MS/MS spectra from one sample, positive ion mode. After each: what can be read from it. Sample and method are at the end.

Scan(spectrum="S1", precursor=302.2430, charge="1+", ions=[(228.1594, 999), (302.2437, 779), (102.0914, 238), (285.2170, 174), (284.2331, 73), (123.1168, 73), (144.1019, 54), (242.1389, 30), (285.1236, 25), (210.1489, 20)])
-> Likely formula C15H31N3O3 ([M+H]+, ion C15H32N3O3+). RT = 2.5 min.
Assigned peaks: 102.0914: C5H12NO+; 123.1168: C9H15+; 144.1019: C7H14NO2+; 228.1594: C12H22NO3+ (loss of C3H10N2); 284.2331: C15H30N3O2+ (loss of H2O); 285.2170: C15H29N2O3+ (loss of NH3); 302.2437: C15H32N3O3+ (precursor)

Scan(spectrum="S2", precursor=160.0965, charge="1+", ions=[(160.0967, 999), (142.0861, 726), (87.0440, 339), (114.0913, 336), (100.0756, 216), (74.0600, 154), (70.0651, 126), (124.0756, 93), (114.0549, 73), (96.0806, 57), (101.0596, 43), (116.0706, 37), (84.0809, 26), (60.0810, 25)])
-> Level 3: related to the [M+H]+ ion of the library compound, CCCNC(C(=O)O)C(C)O, with -H2 (-2.0157 Da). Ion C7H14NO3+, neutral C7H13NO3. The scaffold is a hypothesis. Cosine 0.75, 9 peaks. RT = 0.7 min.
Assigned peaks: 70.0651: C4H8N+ (loss of C3H6O3); 74.0600: C3H8NO+ (loss of C4H6O2); 96.0806: C6H10N+ (loss of CH2O2 + H2O); 114.0549: C5H8NO2+ (loss of C2H6O); 114.0913: C6H12NO+ (loss of CH2O2); 116.0706: C5H10NO2+ (loss of C2H4O); 124.0756: C7H10NO+ (loss of 2 H2O); 142.0861: C7H12NO2+ (loss of H2O); 160.0967: C7H14NO3+ (precursor)

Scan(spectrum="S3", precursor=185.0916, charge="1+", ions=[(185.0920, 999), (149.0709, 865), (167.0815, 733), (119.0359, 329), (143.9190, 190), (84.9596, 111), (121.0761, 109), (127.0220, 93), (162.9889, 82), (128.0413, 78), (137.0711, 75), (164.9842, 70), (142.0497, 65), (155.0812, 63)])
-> Likely formula C8H12N2O3 ([M+H]+, ion C8H13N2O3+). RT = 1.6 min.
Assigned peaks: 119.0359: C7H5NO+•; 121.0761: C7H9N2+ (loss of CH2O2 + H2O); 137.0711: C7H9N2O+ (loss of CH4O2); 142.0497: C6H8NO3+ (loss of C2H5N); 149.0709: C8H9N2O+ (loss of 2 H2O); 155.0812: C7H11N2O2+ (loss of CH2O); 167.0815: C8H11N2O2+ (loss of H2O); 185.0920: C8H13N2O3+ (precursor)

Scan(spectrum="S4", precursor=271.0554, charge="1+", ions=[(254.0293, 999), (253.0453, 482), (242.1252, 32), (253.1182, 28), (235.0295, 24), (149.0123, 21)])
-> Level 4: C10H10N2O7 | [M+H]+. RT = 2.1 min.
Assigned peaks: 253.0453: C10H9N2O6+ (loss of H2O); 254.0293: C10H8NO7+ (loss of NH3)

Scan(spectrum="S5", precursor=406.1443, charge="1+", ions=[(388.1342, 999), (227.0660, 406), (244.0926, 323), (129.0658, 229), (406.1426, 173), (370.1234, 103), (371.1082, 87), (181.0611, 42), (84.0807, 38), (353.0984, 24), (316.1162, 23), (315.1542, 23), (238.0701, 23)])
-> Tentative composition C15H24N3O10+. RT = 0.7 min.
Assigned peaks: 129.0658: C5H9N2O2+; 181.0611: C8H9N2O3+; 227.0660: C9H11N2O5+; 244.0926: C9H14N3O5+; 370.1234: C15H20N3O8+ (loss of 2 H2O); 371.1082: C15H19N2O9+ (loss of H2O + NH3); 388.1342: C15H22N3O9+ (loss of H2O); 406.1426: C15H24N3O10+ (precursor)

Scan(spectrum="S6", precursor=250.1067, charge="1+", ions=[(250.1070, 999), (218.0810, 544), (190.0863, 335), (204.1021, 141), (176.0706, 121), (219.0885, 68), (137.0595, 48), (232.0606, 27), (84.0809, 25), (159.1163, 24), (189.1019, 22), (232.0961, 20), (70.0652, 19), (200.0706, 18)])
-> Composition C13H16NO4+; not identified further. RT = 2.5 min.
Assigned peaks: 84.0809: C5H10N+; 137.0595: C8H9O2+; 159.1163: C12H15+ (loss of CHNO4); 176.0706: C10H10NO2+ (loss of C3H6O2); 190.0863: C11H12NO2+ (loss of C2H4O2); 204.1021: C12H14NO2+ (loss of CH2O2); 218.0810: C12H12NO3+ (loss of CH4O); 219.0885: C12H13NO3+•; 250.1070: C13H16NO4+ (precursor)

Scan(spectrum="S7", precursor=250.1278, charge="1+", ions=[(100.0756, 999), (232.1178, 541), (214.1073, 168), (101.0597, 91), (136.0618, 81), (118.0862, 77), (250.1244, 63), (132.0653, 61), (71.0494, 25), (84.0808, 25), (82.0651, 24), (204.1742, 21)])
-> Composition C10H20NO6+; not identified further. RT = 2.2 min.
Assigned peaks: 100.0756: C5H10NO+; 101.0597: C5H9O2+; 118.0862: C5H12NO2+; 132.0653: C5H10NO3+; 214.1073: C10H16NO4+ (loss of 2 H2O); 232.1178: C10H18NO5+ (loss of H2O)

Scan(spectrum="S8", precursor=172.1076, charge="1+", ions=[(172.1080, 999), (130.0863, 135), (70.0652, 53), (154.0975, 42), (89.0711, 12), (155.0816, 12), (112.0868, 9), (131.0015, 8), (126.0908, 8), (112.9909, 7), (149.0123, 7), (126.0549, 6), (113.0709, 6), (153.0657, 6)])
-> Likely formula C7H13N3O2 ([M+H]+, ion C7H14N3O2+). RT = 0.7 min.
Structure candidates for C7H13N3O2 [M+H]+, most likely first: 2-(1-carbamimidoylpyrrolidin-2-yl)acetic acid, N=C(N)N1CCCC1CC(=O)O, p=0.50; something else, p=0.50
Assigned peaks: 70.0652: C4H8N+; 89.0711: C3H9N2O+ (loss of C4H5NO); 112.0868: C5H10N3+ (loss of C2H4O2); 113.0709: C5H9N2O+ (loss of C2H5NO); 126.0549: C6H8NO2+ (loss of CH6N2); 130.0863: C6H12NO2+ (loss of CH2N2); 154.0975: C7H12N3O+ (loss of H2O); 155.0816: C7H11N2O2+ (loss of NH3); 172.1080: C7H14N3O2+ (precursor)

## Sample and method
Sample origin: Equus quagga boehmi
MS platform: Q Exactive
Sample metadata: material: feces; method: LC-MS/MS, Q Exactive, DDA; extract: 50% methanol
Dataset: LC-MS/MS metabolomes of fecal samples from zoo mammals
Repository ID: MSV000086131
